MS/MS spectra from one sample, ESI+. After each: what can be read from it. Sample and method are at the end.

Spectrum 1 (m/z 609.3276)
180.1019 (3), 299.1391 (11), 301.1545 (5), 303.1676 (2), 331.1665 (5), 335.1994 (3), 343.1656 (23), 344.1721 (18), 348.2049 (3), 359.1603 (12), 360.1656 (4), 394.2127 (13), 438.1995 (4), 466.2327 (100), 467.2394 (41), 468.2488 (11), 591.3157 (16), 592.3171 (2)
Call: Ion C33H45N4O7+, likely [M+H]+ of C33H44N4O7; structure open. Likely class: Tetrapyrroles and derivatives. Elutes at 3.6 min.
Peaks: 299.1391 C17H19N2O3+; 301.1545 C17H21N2O3+; 343.1656 C19H23N2O4+; 344.1721 C19H24N2O4+•; 359.1603 C19H23N2O5+; 394.2127 C23H28N3O3+; 466.2327 C26H32N3O5+; 467.2394 C26H33N3O5+•; 468.2488 C26H34N3O5+; 591.3157 C33H43N4O6+ (H2O lost)

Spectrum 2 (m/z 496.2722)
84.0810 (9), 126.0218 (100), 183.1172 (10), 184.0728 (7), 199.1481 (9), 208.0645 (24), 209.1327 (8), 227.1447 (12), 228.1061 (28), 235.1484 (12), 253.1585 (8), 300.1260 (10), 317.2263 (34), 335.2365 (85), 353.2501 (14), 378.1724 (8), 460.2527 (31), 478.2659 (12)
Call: The ion is C26H42NO6S+. Likely class: Steroids and steroid derivatives. Elutes at 3.5 min.
Peaks: 84.0810 C5H10N+; 126.0218 C2H8NO3S+; 183.1172 C14H15+; 199.1481 C15H19+; 208.0645 C7H14NO4S+; 209.1327 C16H17+; 228.1061 C11H18NO2S+; 235.1484 C18H19+; 253.1585 C18H21O+; 300.1260 C14H22NO4S+; 317.2263 C24H29+; 335.2365 C24H31O+; 353.2501 C21H37O2S+; 378.1724 C20H28NO4S+; 460.2527 C26H38NO4S+ (2 H2O lost)
Ranked candidates: CC(CCC(=O)NCCS(=O)(=O)O)C1CCC2C3=CCC4CC(O)CCC4(C)C3CC(=O)C21C as [M+H]+ (in silico) 8%; 7-oxo-taurodeoxycholate, CC(CCC(=O)NCCS(=O)(=O)O)C1CCC2C3C(=O)CC4CC(O)CCC4(C)C3CC(O)C12C as [M+H-H2O]+ 5%; not listed 87%

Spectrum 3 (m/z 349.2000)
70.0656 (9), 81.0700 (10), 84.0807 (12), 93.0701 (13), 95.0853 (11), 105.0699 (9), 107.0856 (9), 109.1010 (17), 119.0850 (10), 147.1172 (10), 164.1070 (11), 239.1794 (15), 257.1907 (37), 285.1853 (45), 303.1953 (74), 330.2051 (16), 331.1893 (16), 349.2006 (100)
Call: Level 4: C20H29O5+. Elutes at 3.9 min.
Peaks: 81.0700 C6H9+; 93.0701 C7H9+; 95.0853 C7H11+; 105.0699 C8H9+; 107.0856 C8H11+; 109.1010 C8H13+; 119.0850 C9H11+; 147.1172 C11H15+; 239.1794 C18H23+; 257.1907 C18H25O+ (C2H4O4 lost); 285.1853 C19H25O2+ (CH2O2 + H2O lost); 303.1953 C19H27O3+ (CH2O2 lost); 331.1893 C20H27O4+ (H2O lost); 349.2006 C20H29O5+ (precursor)

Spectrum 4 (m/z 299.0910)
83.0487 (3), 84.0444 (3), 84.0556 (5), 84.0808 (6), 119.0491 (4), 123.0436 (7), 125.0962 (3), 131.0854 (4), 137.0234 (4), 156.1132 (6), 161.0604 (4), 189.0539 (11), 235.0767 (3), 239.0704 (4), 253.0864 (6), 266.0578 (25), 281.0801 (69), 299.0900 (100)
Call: Ion C17H15O5+, likely [M+H]+ of C17H14O5; structure open. Elutes at 3.2 min.
Peaks: 83.0487 C5H7O+; 119.0491 C8H7O+; 123.0436 C7H7O2+; 131.0854 C10H11+; 137.0234 C7H5O3+; 161.0604 C10H9O2+; 189.0539 C11H9O3+; 239.0704 C15H11O3+ (C2H4O2 lost); 253.0864 C16H13O3+ (CH2O2 lost); 266.0578 C16H10O4+•; 281.0801 C17H13O4+ (H2O lost); 299.0900 C17H15O5+ (precursor)

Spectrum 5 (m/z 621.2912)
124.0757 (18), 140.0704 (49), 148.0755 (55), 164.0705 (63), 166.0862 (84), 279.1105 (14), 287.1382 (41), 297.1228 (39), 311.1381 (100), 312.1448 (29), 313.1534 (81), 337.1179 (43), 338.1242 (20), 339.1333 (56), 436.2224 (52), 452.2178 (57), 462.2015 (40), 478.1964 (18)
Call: Ion C33H41N4O8+, likely [M+H]+ of C33H40N4O8; structure open. Likely class: Tetrapyrroles and derivatives. Elutes at 3.7 min.
Peaks: 124.0757 C7H10NO+; 140.0704 C7H10NO2+; 148.0755 C9H10NO+; 164.0705 C9H10NO2+; 166.0862 C9H12NO2+; 279.1105 C14H17NO5+•; 287.1382 C16H19N2O3+; 297.1228 C17H17N2O3+; 311.1381 C18H19N2O3+; 312.1448 C15H22NO6+; 313.1534 C18H21N2O3+; 337.1179 C19H17N2O4+; 339.1333 C19H19N2O4+; 436.2224 C25H30N3O4+; 452.2178 C25H30N3O5+; 462.2015 C26H28N3O5+; 478.1964 C26H28N3O6+

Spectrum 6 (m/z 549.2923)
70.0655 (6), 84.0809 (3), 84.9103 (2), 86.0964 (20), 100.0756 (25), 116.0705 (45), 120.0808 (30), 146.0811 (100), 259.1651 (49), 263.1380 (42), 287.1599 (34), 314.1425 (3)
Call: The ion is C27H41N4O8+. Likely class: Carboxylic acids and derivatives. Elutes at 3.2 min.
Peaks: 70.0655 C4H8N+; 86.0964 C5H12N+; 100.0756 C5H10NO+; 116.0705 C5H10NO2+; 120.0808 C8H10N+; 146.0811 C6H12NO3+; 259.1651 C12H23N2O4+; 263.1380 C14H19N2O3+; 287.1599 C13H23N2O5+

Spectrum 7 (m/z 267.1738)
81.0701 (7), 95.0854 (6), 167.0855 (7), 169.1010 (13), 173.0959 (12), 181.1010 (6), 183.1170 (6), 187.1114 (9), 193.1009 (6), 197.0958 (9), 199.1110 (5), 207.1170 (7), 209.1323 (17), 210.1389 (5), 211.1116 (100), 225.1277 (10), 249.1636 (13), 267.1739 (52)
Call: The ion is C19H23O+. Elutes at 3.8 min.
Peaks: 81.0701 C6H9+; 95.0854 C7H11+; 167.0855 C13H11+; 169.1010 C13H13+ (C6H10O lost); 173.0959 C12H13O+ (C7H10 lost); 181.1010 C14H13+ (C5H10O lost); 183.1170 C14H15+ (C5H8O lost); 187.1114 C13H15O+ (C6H8 lost); 193.1009 C15H13+ (C4H10O lost); 197.0958 C14H13O+ (C5H10 lost); 199.1110 C14H15O+ (C5H8 lost); 207.1170 C16H15+ (C3H8O lost); 209.1323 C16H17+ (C3H6O lost); 211.1116 C15H15O+ (C4H8 lost); 225.1277 C16H17O+ (C3H6 lost); 249.1636 C19H21+ (H2O lost); 267.1739 C19H23O+ (precursor)

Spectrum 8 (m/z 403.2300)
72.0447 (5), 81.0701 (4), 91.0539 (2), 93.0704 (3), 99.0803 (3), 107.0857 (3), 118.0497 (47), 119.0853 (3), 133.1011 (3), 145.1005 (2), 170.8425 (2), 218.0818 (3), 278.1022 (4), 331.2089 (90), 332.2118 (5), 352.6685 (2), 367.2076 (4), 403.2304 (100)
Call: Ion C18H36NaO8+, likely [M+Na]+ of C18H36O8; structure open. Likely class: Carboxylic acids and derivatives. Elutes at 3.9 min.
Peaks: 81.0701 C6H9+; 331.2089 C15H32NaO6+ (C3H4O2 lost); 403.2304 C18H36NaO8+ (precursor)
Ranked candidates for C18H36O8 [M+Na]+: CCC(C)COCCOCCOCCOCCOCCOCCC(=O)O 30%; CCCCCOCCOCCOCCOCCOCCOCCC(=O)O 30%; not listed 40%

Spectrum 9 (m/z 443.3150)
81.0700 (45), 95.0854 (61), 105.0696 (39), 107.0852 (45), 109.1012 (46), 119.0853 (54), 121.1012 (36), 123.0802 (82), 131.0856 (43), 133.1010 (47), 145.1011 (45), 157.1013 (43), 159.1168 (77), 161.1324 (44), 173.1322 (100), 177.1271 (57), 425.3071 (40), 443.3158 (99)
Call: The ion is best explained as C28H43O4+. Elutes at 4.2 min.
Peaks: 81.0700 C6H9+; 95.0854 C7H11+; 105.0696 C8H9+; 107.0852 C8H11+; 109.1012 C8H13+; 119.0853 C9H11+; 121.1012 C9H13+; 123.0802 C8H11O+; 131.0856 C10H11+; 133.1010 C10H13+; 145.1011 C11H13+; 157.1013 C12H13+; 159.1168 C12H15+; 161.1324 C12H17+; 173.1322 C13H17+; 177.1271 C12H17O+; 443.3158 C28H43O4+ (precursor)

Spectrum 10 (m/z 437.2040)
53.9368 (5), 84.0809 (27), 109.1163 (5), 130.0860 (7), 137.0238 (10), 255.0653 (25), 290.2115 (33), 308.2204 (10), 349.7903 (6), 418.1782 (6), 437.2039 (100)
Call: Ion C23H30N2NaO5+, likely [M+Na]+ of C23H30N2O5; structure open. Likely class: Phenols. This ion alone may not settle the call. Elutes at 3.3 min.
Peaks: 84.0809 C5H10N+; 130.0860 C6H12NO2+; 137.0238 C7H5O3+; 255.0653 C15H11O4+; 290.2115 C18H28NO2+; 437.2039 C23H30N2NaO5+ (precursor)

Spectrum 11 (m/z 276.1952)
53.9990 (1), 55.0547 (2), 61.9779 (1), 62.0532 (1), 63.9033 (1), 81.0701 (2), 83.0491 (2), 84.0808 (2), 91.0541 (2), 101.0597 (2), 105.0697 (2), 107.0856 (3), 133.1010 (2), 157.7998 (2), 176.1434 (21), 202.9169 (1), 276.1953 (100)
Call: The ion is C17H26NO2+. Elutes at 3.2 min.
Peaks: 55.0547 C4H7+; 81.0701 C6H9+; 83.0491 C5H7O+; 84.0808 C5H10N+; 91.0541 C7H7+; 101.0597 C5H9O2+; 105.0697 C8H9+; 107.0856 C8H11+; 133.1010 C10H13+; 176.1434 C12H18N+; 276.1953 C17H26NO2+ (precursor)

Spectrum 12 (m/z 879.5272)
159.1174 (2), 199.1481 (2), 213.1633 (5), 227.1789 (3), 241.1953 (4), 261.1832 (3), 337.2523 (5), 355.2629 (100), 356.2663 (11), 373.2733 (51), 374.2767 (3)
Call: Unassigned. Elutes at 4.3 min.

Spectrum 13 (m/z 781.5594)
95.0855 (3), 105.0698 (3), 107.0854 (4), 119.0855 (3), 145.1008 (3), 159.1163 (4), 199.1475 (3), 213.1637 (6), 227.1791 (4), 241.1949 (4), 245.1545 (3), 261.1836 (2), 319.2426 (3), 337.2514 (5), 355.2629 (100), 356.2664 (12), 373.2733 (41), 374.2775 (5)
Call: The ion is C48H77O8+. Elutes at 4.3 min.
Peaks: 213.1637 C16H21+; 241.1949 C18H25+; 337.2514 C24H33O+; 355.2629 C24H35O2+; 373.2733 C24H37O3+

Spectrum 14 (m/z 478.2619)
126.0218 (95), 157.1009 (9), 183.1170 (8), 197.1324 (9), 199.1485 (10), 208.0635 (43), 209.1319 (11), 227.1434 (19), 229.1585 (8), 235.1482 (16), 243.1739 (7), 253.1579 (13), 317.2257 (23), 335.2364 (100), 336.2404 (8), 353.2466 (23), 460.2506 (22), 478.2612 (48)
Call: The ion is C26H40NO5S+. Likely class: Steroids and steroid derivatives. Elutes at 3.5 min.
Peaks: 126.0218 C2H8NO3S+; 157.1009 C12H13+; 183.1170 C14H15+; 197.1324 C15H17+; 199.1485 C15H19+; 208.0635 C7H14NO4S+; 209.1319 C16H17+; 227.1434 C16H19O+; 229.1585 C16H21O+; 235.1482 C18H19+; 243.1739 C17H23O+; 253.1579 C18H21O+; 317.2257 C24H29+; 335.2364 C24H31O+; 353.2466 C24H33O2+; 460.2506 C26H38NO4S+ (H2O lost); 478.2612 C26H40NO5S+ (precursor)

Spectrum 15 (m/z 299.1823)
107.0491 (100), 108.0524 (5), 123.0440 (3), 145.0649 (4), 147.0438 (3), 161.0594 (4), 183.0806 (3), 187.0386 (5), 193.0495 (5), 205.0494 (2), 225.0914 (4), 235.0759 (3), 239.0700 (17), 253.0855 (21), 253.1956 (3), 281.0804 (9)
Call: Not annotated. Elutes at 3.5 min.

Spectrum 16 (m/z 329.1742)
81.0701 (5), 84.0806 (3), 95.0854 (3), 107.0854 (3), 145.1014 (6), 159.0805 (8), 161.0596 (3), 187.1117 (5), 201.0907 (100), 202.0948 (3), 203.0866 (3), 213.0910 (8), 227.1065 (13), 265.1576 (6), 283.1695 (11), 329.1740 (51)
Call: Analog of 1,4a-dimethyl-9-oxo-7-propan-2-yl-3,4,10,10a-tetrahydro-2H-phenanthrene-1-carboxylic acid (CC(C)c1ccc2c(c1)C(=O)CC1C(C)(C(=O)O)CCCC21C); mass difference +13.9793, +O -H2. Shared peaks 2, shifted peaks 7. So [M+H]+ of C20H24O4. The link is tentative. Elutes at 4.0 min.
Peaks: 107.0854 C8H11+; 161.0596 C10H9O2+; 187.1117 C13H15O+; 201.0907 C13H13O2+; 213.0910 C14H13O2+; 227.1065 C15H15O2+; 265.1576 C19H21O+ (CH2O2 + H2O lost); 283.1695 C19H23O2+ (CH2O2 lost); 329.1740 C20H25O4+ (precursor)

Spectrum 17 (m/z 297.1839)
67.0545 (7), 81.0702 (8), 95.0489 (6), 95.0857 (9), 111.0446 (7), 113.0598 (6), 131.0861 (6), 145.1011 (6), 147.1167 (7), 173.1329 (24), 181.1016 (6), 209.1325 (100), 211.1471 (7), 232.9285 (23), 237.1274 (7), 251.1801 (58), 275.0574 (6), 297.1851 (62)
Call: The ion is C20H25O2+. Elutes at 4.1 min.
Peaks: 67.0545 C5H7+; 81.0702 C6H9+; 95.0489 C6H7O+; 95.0857 C7H11+; 111.0446 C6H7O2+; 113.0598 C6H9O2+; 131.0861 C10H11+; 145.1011 C11H13+; 147.1167 C11H15+; 173.1329 C13H17+; 181.1016 C14H13+; 209.1325 C16H17+ (C4H8O2 lost); 211.1471 C16H19+ (C4H6O2 lost); 237.1274 C17H17O+ (C3H8O lost); 251.1801 C19H23+ (CH2O2 lost); 297.1851 C20H25O2+ (precursor)

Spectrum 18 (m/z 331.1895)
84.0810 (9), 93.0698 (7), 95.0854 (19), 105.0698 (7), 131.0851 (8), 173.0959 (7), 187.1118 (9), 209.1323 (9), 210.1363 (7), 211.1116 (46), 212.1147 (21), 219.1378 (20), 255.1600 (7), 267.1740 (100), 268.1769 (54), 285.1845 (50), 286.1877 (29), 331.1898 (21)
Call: The ion is C20H27O4+. Elutes at 3.8 min.
Peaks: 93.0698 C7H9+; 95.0854 C7H11+; 105.0698 C8H9+; 131.0851 C10H11+; 173.0959 C12H13O+; 187.1118 C13H15O+; 209.1323 C16H17+; 211.1116 C15H15O+; 219.1378 C14H19O2+; 267.1740 C19H23O+ (CH2O2 + H2O lost); 285.1845 C19H25O2+ (CH2O2 lost); 331.1898 C20H27O4+ (precursor)

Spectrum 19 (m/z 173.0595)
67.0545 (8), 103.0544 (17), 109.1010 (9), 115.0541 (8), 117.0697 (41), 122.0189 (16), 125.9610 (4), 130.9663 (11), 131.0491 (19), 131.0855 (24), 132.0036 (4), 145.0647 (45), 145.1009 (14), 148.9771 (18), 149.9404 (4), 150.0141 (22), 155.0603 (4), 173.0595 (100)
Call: The ion is C11H9O2+. Elutes at 4.1 min.
Peaks: 103.0544 C8H7+ (C3H2O2 lost); 115.0541 C9H7+ (C2H2O2 lost); 117.0697 C9H9+ (C2O2 lost); 131.0491 C9H7O+ (C2H2O lost); 145.0647 C10H9O+ (CO lost); 173.0595 C11H9O2+ (precursor)

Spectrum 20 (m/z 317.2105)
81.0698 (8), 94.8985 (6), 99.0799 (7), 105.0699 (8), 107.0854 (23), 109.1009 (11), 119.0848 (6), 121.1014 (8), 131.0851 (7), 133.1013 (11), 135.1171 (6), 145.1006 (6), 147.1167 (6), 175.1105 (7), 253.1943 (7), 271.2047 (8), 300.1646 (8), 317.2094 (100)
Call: The ion is C20H29O3+. Elutes at 3.8 min.
Peaks: 81.0698 C6H9+; 99.0799 C6H11O+; 105.0699 C8H9+; 107.0854 C8H11+; 109.1009 C8H13+; 119.0848 C9H11+; 121.1014 C9H13+; 131.0851 C10H11+; 133.1013 C10H13+; 135.1171 C10H15+; 145.1006 C11H13+; 147.1167 C11H15+; 253.1943 C19H25+ (CH2O2 + H2O lost); 271.2047 C19H27O+ (CH2O2 lost); 317.2094 C20H29O3+ (precursor)
Ranked candidates for C20H28O3 [M+H]+: C=C1C(=O)C23CCC4C(C)(C(=O)O)CCCC4(C)C2CCC1C3 6%; C=CC1(C)CC2CCC3C(C)(C(=O)O)CCCC3(C)C2=CC1=O 5%; C=C1C(=O)C23CCC1CC2C1(C)CCCC(C)(C(=O)O)C1CC3 5%; hydroxyretinoate, CC(C=CC1=C(C)C(O)CCC1(C)C)=CC=CC(C)=CC(=O)O 4%; not listed 80%

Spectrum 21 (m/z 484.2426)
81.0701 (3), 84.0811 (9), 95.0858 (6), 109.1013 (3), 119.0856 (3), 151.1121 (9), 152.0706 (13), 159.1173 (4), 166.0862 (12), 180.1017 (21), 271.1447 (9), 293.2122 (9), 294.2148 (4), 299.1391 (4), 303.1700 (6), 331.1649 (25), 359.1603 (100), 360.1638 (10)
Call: Ion C26H34N3O6+, likely [M+H]+ of C26H33N3O6; structure open. Likely class: Tetrapyrroles and derivatives. Elutes at 4.2 min.
Peaks: 84.0811 C5H10N+; 95.0858 C7H11+; 151.1121 C10H15O+; 152.0706 C8H10NO2+; 166.0862 C9H12NO2+; 180.1017 C10H14NO2+; 271.1447 C16H19N2O2+; 303.1700 C17H23N2O3+; 331.1649 C18H23N2O4+; 359.1603 C19H23N2O5+

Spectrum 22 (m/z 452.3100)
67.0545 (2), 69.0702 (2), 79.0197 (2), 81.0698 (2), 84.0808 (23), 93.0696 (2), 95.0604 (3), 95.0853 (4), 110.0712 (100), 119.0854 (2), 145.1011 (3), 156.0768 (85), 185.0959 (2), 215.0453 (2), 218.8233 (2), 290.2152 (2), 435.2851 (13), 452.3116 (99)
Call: The ion is best explained as C24H42N3O5+. Elutes at 3.8 min.
Peaks: 84.0808 C5H10N+; 95.0853 C7H11+; 110.0712 C5H8N3+; 156.0768 C6H10N3O2+; 435.2851 C24H39N2O5+ (NH3 lost); 452.3116 C24H42N3O5+ (precursor)

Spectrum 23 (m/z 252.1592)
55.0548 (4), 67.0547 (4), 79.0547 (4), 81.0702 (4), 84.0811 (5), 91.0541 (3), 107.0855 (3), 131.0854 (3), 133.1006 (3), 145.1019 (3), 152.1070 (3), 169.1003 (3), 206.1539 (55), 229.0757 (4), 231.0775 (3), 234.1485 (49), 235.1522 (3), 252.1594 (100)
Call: The ion is C14H22NO3+. Elutes at 3.1 min.
Peaks: 55.0548 C4H7+; 67.0547 C5H7+; 79.0547 C6H7+; 81.0702 C6H9+; 84.0811 C5H10N+; 91.0541 C7H7+; 107.0855 C8H11+; 131.0854 C10H11+; 133.1006 C10H13+; 145.1019 C11H13+; 152.1070 C9H14NO+; 169.1003 C13H13+ (CH9NO3 lost); 206.1539 C13H20NO+ (CH2O2 lost); 234.1485 C14H20NO2+ (H2O lost); 252.1594 C14H22NO3+ (precursor)

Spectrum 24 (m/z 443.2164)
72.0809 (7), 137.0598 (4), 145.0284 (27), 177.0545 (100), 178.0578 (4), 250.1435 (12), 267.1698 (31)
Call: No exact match. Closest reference: Diferuloyl putrescine, COc1cc(C=CC(=O)NCCCCNC(=O)C=Cc2ccc(O)c(OC)c2)ccc1O ([M+H]+ 441.2020), shifted by +2.0157 (+H2). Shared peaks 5, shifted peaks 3. Ion C24H31N2O6+, neutral C24H30N2O6. Most simply two more hydrogens (a reduced form), position undetermined. The scaffold is a hypothesis. Elutes at 3.6 min.
Peaks: 145.0284 C9H5O2+; 177.0545 C10H9O3+; 250.1435 C14H20NO3+; 267.1698 C14H23N2O3+

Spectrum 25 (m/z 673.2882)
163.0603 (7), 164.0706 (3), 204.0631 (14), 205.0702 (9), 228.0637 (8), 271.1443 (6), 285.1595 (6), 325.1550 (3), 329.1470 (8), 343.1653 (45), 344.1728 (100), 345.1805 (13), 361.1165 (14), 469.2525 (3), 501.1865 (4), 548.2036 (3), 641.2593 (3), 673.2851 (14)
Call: No annotation. Elutes at 3.4 min.

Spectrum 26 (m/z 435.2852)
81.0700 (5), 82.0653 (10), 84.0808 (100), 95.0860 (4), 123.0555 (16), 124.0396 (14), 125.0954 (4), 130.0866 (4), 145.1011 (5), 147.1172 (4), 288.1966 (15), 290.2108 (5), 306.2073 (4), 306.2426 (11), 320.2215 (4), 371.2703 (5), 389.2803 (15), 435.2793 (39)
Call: The ion is C24H39N2O5+. Elutes at 3.8 min.
Peaks: 81.0700 C6H9+; 82.0653 C5H8N+; 84.0808 C5H10N+; 123.0555 C6H7N2O+; 124.0396 C6H6NO2+; 130.0866 C6H12NO2+; 145.1011 C11H13+; 147.1172 C11H15+; 288.1966 C18H26NO2+; 290.2108 C18H28NO2+; 306.2426 C19H32NO2+; 320.2215 C19H30NO3+; 371.2703 C23H35N2O2+ (CH2O2 + H2O lost); 389.2803 C23H37N2O3+ (CH2O2 lost)

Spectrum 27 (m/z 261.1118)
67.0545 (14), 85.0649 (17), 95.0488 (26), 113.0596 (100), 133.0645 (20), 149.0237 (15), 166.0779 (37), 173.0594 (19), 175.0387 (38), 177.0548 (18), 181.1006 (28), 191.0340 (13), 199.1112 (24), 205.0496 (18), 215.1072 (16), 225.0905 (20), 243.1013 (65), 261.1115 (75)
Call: The ion is C15H17O4+. Elutes at 3.5 min.
Peaks: 67.0545 C5H7+; 85.0649 C5H9O+; 95.0488 C6H7O+; 113.0596 C6H9O2+; 133.0645 C9H9O+; 149.0237 C8H5O3+; 166.0779 C13H10+•; 173.0594 C11H9O2+ (C4H8O2 lost); 175.0387 C10H7O3+ (C5H10O lost); 177.0548 C10H9O3+ (C5H8O lost); 181.1006 C14H13+ (CH4O4 lost); 191.0340 C10H7O4+ (C5H10 lost); 199.1112 C14H15O+ (CH2O3 lost); 205.0496 C11H9O4+ (C4H8 lost); 215.1072 C14H15O2+ (CH2O2 lost); 225.0905 C15H13O2+ (2 H2O lost); 243.1013 C15H15O3+ (H2O lost); 261.1115 C15H17O4+ (precursor)

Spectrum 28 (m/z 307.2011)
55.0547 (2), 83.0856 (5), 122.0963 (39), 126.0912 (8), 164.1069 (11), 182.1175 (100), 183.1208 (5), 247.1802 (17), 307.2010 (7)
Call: Best ion formula, uncertain: C17H27N2O3+. Elutes at 4.1 min.
Peaks: 83.0856 C6H11+; 122.0963 C8H12N+; 126.0912 C7H12NO+; 164.1069 C10H14NO+; 182.1175 C10H16NO2+; 247.1802 C15H23N2O+ (C2H4O2 lost); 307.2010 C17H27N2O3+ (precursor)

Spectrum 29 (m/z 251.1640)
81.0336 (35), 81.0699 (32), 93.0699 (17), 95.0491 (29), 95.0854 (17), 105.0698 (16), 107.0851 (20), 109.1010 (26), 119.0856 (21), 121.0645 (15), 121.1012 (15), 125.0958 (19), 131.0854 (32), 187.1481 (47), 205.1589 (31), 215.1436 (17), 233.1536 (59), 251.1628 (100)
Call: The ion is C15H23O3+. Elutes at 3.5 min.
Peaks: 81.0336 C5H5O+; 81.0699 C6H9+; 93.0699 C7H9+; 95.0491 C6H7O+; 95.0854 C7H11+; 105.0698 C8H9+; 107.0851 C8H11+; 109.1010 C8H13+; 119.0856 C9H11+; 121.0645 C8H9O+; 121.1012 C9H13+; 125.0958 C8H13O+; 131.0854 C10H11+; 187.1481 C14H19+ (CH2O2 + H2O lost); 205.1589 C14H21O+ (CH2O2 lost); 215.1436 C15H19O+ (2 H2O lost); 233.1536 C15H21O2+ (H2O lost); 251.1628 C15H23O3+ (precursor)
Ranked candidates for C15H22O3 [M+H]+: 11-(furan-2-yl)undec-9-enoic acid, O=C(O)CCCCCCCC=CCc1ccco1 19%; not listed 81%

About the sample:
Species: Mus musculus
MS platform: Q Exactive
Treatment: BBS (control)
Method: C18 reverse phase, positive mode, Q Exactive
Sleep: ad libitum
Strain: C57BL/6N
Material: stool
Time: surgery
Extract: methanol-water (1:1)
Latitude and longitude as deposited: 42.06 N, 87.67 W
Dataset: ONR Primary - Stool
